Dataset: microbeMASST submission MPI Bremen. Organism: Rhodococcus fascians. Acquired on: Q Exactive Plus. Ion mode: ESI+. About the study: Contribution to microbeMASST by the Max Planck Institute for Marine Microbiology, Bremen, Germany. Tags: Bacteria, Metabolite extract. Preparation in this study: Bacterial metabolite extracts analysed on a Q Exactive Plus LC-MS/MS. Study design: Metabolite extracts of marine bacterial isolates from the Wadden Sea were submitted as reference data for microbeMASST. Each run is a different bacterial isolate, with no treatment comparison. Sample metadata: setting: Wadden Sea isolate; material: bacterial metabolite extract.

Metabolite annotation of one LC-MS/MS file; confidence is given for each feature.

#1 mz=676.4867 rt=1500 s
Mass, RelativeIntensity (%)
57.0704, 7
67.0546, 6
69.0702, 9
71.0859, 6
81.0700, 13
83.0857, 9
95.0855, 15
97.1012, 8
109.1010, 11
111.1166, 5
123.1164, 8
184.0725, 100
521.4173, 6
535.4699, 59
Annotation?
Ion formula C36H71NO8P+; adduct and structure open. Class: Glycerophospholipids.
Peak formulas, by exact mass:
  57.0704 = C4H9+
  67.0546 = C5H7+
  69.0702 = C5H9+
  71.0859 = C5H11+
  81.0700 = C6H9+
  83.0857 = C6H11+
  95.0855 = C7H11+
  97.1012 = C7H13+
  109.1010 = C8H13+
  111.1166 = C8H15+
  184.0725 = C5H15NO4P+
  521.4173 = C32H57O5+
  535.4699 = C34H63O4+

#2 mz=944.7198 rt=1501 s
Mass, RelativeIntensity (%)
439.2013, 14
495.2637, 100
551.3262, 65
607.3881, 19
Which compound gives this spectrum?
Not annotated.

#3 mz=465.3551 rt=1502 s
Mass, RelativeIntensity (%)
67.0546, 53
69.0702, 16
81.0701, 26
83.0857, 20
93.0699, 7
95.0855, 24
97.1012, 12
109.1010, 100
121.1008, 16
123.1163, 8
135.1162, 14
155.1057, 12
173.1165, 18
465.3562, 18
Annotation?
Tentative composition C28H49O5+. Possibly formed in the source.
Peak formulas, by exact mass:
  67.0546 = C5H7+
  69.0702 = C5H9+
  81.0701 = C6H9+
  83.0857 = C6H11+
  93.0699 = C7H9+
  95.0855 = C7H11+
  97.1012 = C7H13+
  109.1010 = C8H13+
  121.1008 = C9H13+
  135.1162 = C10H15+
  155.1057 = C9H15O2+
  173.1165 = C9H17O3+
  465.3562 = C28H49O5+ precursor

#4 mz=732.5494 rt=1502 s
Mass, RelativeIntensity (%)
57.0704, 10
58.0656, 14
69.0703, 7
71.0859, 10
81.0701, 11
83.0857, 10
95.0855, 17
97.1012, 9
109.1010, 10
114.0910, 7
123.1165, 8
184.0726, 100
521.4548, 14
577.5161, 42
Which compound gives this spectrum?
PC 32:1, C40H78NO8P, [M+H]+; phosphatidylcholine by its class-specific fragments. Sum composition; the individual chains are not resolved.
Peak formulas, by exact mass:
  57.0704 = C4H9+
  58.0656 = C3H8N+
  69.0703 = C5H9+
  71.0859 = C5H11+
  81.0701 = C6H9+
  83.0857 = C6H11+
  95.0855 = C7H11+
  97.1012 = C7H13+
  109.1010 = C8H13+
  114.0910 = C6H12NO+
  184.0726 = C5H15NO4P+
  521.4548 = C33H61O4+
  577.5161 = C37H69O4+

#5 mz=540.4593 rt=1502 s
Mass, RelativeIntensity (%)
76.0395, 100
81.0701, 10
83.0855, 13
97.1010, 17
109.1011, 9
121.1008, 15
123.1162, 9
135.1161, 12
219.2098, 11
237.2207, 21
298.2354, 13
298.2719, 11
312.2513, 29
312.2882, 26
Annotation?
Likely formula C32H61NO5 ([M+H]+, ion C32H62NO5+). Class: Carboxylic acids and derivatives.
Peak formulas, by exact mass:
  76.0395 = C2H6NO2+
  81.0701 = C6H9+
  83.0855 = C6H11+
  97.1010 = C7H13+
  109.1011 = C8H13+
  121.1008 = C9H13+
  135.1161 = C10H15+
  219.2098 = C16H27+
  237.2207 = C16H29O+
  312.2882 = C19H38NO2+

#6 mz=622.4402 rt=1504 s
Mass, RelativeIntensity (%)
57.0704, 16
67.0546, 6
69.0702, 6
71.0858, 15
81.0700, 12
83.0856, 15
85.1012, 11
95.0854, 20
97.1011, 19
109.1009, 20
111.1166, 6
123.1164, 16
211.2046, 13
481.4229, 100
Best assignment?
Fragments are those of a phosphatidylethanolamine. Mass fits PE 27:0, C32H64NO8P, as [M+H]+.
Peak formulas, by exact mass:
  57.0704 = C4H9+
  67.0546 = C5H7+
  69.0702 = C5H9+
  71.0858 = C5H11+
  81.0700 = C6H9+
  83.0856 = C6H11+
  85.1012 = C6H13+
  95.0854 = C7H11+
  97.1011 = C7H13+
  109.1009 = C8H13+
  111.1166 = C8H15+
  211.2046 = C14H27O+
  481.4229 = C30H57O4+

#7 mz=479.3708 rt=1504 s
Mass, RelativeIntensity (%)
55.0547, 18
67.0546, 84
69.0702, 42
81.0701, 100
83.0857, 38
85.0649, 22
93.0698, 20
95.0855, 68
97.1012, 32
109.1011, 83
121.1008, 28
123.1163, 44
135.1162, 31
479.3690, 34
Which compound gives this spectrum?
Ion formula C29H51O5+; adduct and structure open.
Peak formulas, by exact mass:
  55.0547 = C4H7+
  67.0546 = C5H7+
  69.0702 = C5H9+
  81.0701 = C6H9+
  83.0857 = C6H11+
  85.0649 = C5H9O+
  93.0698 = C7H9+
  95.0855 = C7H11+
  97.1012 = C7H13+
  109.1011 = C8H13+
  121.1008 = C9H13+
  135.1162 = C10H15+
  479.3690 = C29H51O5+ precursor

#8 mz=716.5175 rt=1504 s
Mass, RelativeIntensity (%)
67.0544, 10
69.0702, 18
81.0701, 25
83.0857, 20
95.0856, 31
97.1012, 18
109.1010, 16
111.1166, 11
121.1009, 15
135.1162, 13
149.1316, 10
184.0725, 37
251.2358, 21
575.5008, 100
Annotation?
Ion formula C39H75NO8P+; adduct and structure open. Class: Glycerophospholipids.
Peak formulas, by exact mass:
  67.0544 = C5H7+
  69.0702 = C5H9+
  81.0701 = C6H9+
  83.0857 = C6H11+
  95.0856 = C7H11+
  97.1012 = C7H13+
  109.1010 = C8H13+
  111.1166 = C8H15+
  121.1009 = C9H13+
  135.1162 = C10H15+
  149.1316 = C11H17+
  184.0725 = C5H15NO4P+
  251.2358 = C17H31O+
  575.5008 = C37H67O4+

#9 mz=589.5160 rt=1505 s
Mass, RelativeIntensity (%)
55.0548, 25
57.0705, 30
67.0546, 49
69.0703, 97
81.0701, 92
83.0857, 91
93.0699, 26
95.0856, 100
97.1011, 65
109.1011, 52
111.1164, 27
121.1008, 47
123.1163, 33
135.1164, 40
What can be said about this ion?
Ion formula C38H69O4+; adduct and structure open. Class: Glycerolipids.
Peak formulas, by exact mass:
  55.0548 = C4H7+
  57.0705 = C4H9+
  67.0546 = C5H7+
  69.0703 = C5H9+
  81.0701 = C6H9+
  83.0857 = C6H11+
  93.0699 = C7H9+
  95.0856 = C7H11+
  97.1011 = C7H13+
  109.1011 = C8H13+
  111.1164 = C8H15+
  121.1008 = C9H13+
  135.1164 = C10H15+

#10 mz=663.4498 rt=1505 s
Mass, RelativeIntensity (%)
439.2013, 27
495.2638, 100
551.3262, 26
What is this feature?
C42H63O4P, seen as [M+H]+. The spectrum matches Tris(2,4-di-tert-butylphenyl)phosphate, CC(C)(C)c1ccc(OP(=O)(Oc2ccc(C(C)(C)C)cc2C(C)(C)C)Oc2ccc(C(C)(C)C)cc2C(C)(C)C)c(C(C)(C)C)c1 (MSI level 2). (Organic acids and derivatives > Organic phosphoric acids and derivatives).
Peak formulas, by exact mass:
  439.2013 = C26H32O4P+
  495.2638 = C30H40O4P+
  551.3262 = C34H48O4P+

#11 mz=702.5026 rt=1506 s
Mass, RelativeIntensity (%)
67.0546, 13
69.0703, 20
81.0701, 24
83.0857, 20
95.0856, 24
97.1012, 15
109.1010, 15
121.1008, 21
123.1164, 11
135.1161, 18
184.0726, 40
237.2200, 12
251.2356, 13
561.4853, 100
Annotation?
Ion formula C38H73NO8P+; adduct and structure open. Class: Glycerophospholipids.
Peak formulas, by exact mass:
  67.0546 = C5H7+
  69.0703 = C5H9+
  81.0701 = C6H9+
  83.0857 = C6H11+
  95.0856 = C7H11+
  97.1012 = C7H13+
  109.1010 = C8H13+
  121.1008 = C9H13+
  135.1161 = C10H15+
  184.0726 = C5H15NO4P+
  237.2200 = C16H29O+
  251.2356 = C17H31O+
  561.4853 = C36H65O4+

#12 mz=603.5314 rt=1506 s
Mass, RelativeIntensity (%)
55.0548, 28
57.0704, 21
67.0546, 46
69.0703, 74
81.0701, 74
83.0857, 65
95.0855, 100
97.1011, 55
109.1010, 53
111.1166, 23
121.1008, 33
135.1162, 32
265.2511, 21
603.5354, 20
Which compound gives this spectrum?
Ion formula C39H71O4+; adduct and structure open. Class: Glycerolipids.
Peak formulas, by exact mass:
  55.0548 = C4H7+
  57.0704 = C4H9+
  67.0546 = C5H7+
  69.0703 = C5H9+
  81.0701 = C6H9+
  83.0857 = C6H11+
  95.0855 = C7H11+
  97.1011 = C7H13+
  109.1010 = C8H13+
  111.1166 = C8H15+
  121.1008 = C9H13+
  135.1162 = C10H15+
  265.2511 = C18H33O+
  603.5354 = C39H71O4+ precursor

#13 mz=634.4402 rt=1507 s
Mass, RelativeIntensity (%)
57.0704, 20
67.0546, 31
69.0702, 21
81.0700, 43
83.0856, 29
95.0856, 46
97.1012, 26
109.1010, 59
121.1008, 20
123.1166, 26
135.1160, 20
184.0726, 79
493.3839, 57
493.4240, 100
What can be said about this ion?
Ion formula C33H65NO8P+; adduct and structure open. Class: Glycerophospholipids.
Peak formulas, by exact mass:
  57.0704 = C4H9+
  67.0546 = C5H7+
  69.0702 = C5H9+
  81.0700 = C6H9+
  83.0856 = C6H11+
  95.0856 = C7H11+
  97.1012 = C7H13+
  109.1010 = C8H13+
  121.1008 = C9H13+
  135.1160 = C10H15+
  184.0726 = C5H15NO4P+
  493.4240 = C31H57O4+

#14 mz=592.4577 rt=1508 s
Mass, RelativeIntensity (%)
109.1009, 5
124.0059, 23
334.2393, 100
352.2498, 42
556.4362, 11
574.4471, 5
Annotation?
Likely formula C32H65NO6S ([M+H]+, ion C32H66NO6S+). Class: Fatty Acyls.
Possible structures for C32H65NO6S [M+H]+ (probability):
  CC(C)CCCCCCCCCCCC(O)C(CS(=O)(=O)O)NC(=O)C(O)CCCCCCCCCCC(C)C: 0.23
  CCCCCCCCCCCCCCC(O)C(CS(=O)(=O)O)NC(=O)C(O)CCCCCCCCCCCCC: 0.03
  something else: 0.74
Peak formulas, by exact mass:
  109.1009 = C8H13+
  124.0059 = C2H6NO3S+
  334.2393 = C17H36NO3S+
  352.2498 = C17H38NO4S+
  556.4362 = C32H62NO4S+ (loss of 2 H2O)
  574.4471 = C32H64NO5S+ (loss of H2O)

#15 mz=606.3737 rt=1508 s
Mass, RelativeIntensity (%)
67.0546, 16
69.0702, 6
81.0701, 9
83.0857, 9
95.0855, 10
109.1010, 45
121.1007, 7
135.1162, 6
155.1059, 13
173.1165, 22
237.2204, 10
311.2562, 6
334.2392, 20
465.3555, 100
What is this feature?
Ion formula C30H57NO9P+; adduct and structure open. Class: Glycerophospholipids.
Peak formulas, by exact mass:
  67.0546 = C5H7+
  69.0702 = C5H9+
  81.0701 = C6H9+
  83.0857 = C6H11+
  95.0855 = C7H11+
  109.1010 = C8H13+
  121.1007 = C9H13+
  135.1162 = C10H15+
  155.1059 = C9H15O2+
  173.1165 = C9H17O3+
  237.2204 = C16H29O+
  465.3555 = C28H49O5+

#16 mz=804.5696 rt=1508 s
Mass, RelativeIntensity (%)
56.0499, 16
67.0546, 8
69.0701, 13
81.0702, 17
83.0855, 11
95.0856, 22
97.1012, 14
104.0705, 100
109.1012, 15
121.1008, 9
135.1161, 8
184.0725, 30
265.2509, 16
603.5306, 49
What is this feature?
Likely formula C43H82NO10P ([M+H]+, ion C43H83NO10P+). Class: Glycerophospholipids.
Possible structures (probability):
  CCCCCCCCC=CCCCCCCCC(=O)OCC(COP(=O)(O)OCC(N)(CO)CO)OC(=O)CCCCCCCC=CCCCCCCCC as [M+H]+: 0.30
  CCCCCCCCC=CCCCCCCCC(=O)OCC(COP(=O)(O)OCC(C)C(=O)O)OC(=O)CCCCCCCC=CCCCCCCCC as [M+NH4]+: 0.05
  something else: 0.65
Peak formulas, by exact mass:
  56.0499 = C3H6N+
  67.0546 = C5H7+
  69.0701 = C5H9+
  81.0702 = C6H9+
  83.0855 = C6H11+
  95.0856 = C7H11+
  97.1012 = C7H13+
  104.0705 = C4H10NO2+
  109.1012 = C8H13+
  121.1008 = C9H13+
  135.1161 = C10H15+
  184.0725 = C5H15NO4P+

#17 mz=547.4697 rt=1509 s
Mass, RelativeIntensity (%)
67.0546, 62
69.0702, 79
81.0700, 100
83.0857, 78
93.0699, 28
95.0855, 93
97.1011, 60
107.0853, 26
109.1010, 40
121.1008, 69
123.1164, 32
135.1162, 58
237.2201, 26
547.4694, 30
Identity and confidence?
Ion formula C35H63O4+; adduct and structure open. Class: Glycerolipids.
Peak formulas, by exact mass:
  67.0546 = C5H7+
  69.0702 = C5H9+
  81.0700 = C6H9+
  83.0857 = C6H11+
  93.0699 = C7H9+
  95.0855 = C7H11+
  97.1011 = C7H13+
  107.0853 = C8H11+
  109.1010 = C8H13+
  121.1008 = C9H13+
  135.1162 = C10H15+
  237.2201 = C16H29O+
  547.4694 = C35H63O4+ precursor

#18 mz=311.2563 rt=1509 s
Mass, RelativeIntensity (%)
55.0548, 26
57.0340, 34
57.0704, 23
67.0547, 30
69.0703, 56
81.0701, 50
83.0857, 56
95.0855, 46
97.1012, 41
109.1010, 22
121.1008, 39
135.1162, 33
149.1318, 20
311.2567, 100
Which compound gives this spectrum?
Ion formula C19H35O3+; adduct and structure open. Class: Glycerolipids.
Peak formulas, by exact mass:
  55.0548 = C4H7+
  57.0340 = C3H5O+
  57.0704 = C4H9+
  67.0547 = C5H7+
  69.0703 = C5H9+
  81.0701 = C6H9+
  83.0857 = C6H11+
  95.0855 = C7H11+
  97.1012 = C7H13+
  109.1010 = C8H13+
  121.1008 = C9H13+
  135.1162 = C10H15+
  149.1318 = C11H17+
  311.2567 = C19H35O3+ precursor

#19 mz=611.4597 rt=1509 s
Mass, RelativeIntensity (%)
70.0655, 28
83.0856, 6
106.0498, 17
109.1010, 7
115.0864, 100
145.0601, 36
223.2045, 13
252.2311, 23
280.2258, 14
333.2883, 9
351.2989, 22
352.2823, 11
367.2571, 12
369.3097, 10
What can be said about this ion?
Likely formula C34H62N2O7 ([M+H]+, ion C34H63N2O7+). Class: Carboxylic acids and derivatives.
Possible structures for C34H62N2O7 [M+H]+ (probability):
  CCCCCC=CCCCCCCCC(=O)OC(CCCCCC)CCCCCCC(=O)NCC(=O)NC(CO)C(=O)O: 0.10
  CC(C)CCCCCCCC=CCCC(=O)OC(CCCCCCCCC(C)C)CC(=O)NCC(=O)NC(CO)C(=O)O (in silico): 0.03
  something else: 0.87
Peak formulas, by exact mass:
  70.0655 = C4H8N+
  83.0856 = C6H11+
  106.0498 = C3H8NO3+
  109.1010 = C8H13+
  115.0864 = C5H11N2O+
  145.0601 = C5H9N2O3+
  223.2045 = C15H27O+
  252.2311 = C16H30NO+
  280.2258 = C17H30NO2+
  333.2883 = C21H37N2O+
  351.2989 = C21H39N2O2+
  367.2571 = C20H35N2O4+
  369.3097 = C21H41N2O3+

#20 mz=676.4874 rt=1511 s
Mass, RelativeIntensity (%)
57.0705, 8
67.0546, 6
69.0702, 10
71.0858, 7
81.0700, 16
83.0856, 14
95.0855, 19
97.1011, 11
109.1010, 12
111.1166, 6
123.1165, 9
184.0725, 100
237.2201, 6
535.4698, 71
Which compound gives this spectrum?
Ion formula C36H71NO8P+; adduct and structure open. Class: Glycerophospholipids.
Peak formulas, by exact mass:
  57.0705 = C4H9+
  67.0546 = C5H7+
  69.0702 = C5H9+
  71.0858 = C5H11+
  81.0700 = C6H9+
  83.0856 = C6H11+
  95.0855 = C7H11+
  97.1011 = C7H13+
  109.1010 = C8H13+
  111.1166 = C8H15+
  184.0725 = C5H15NO4P+
  237.2201 = C16H29O+
  535.4698 = C34H63O4+
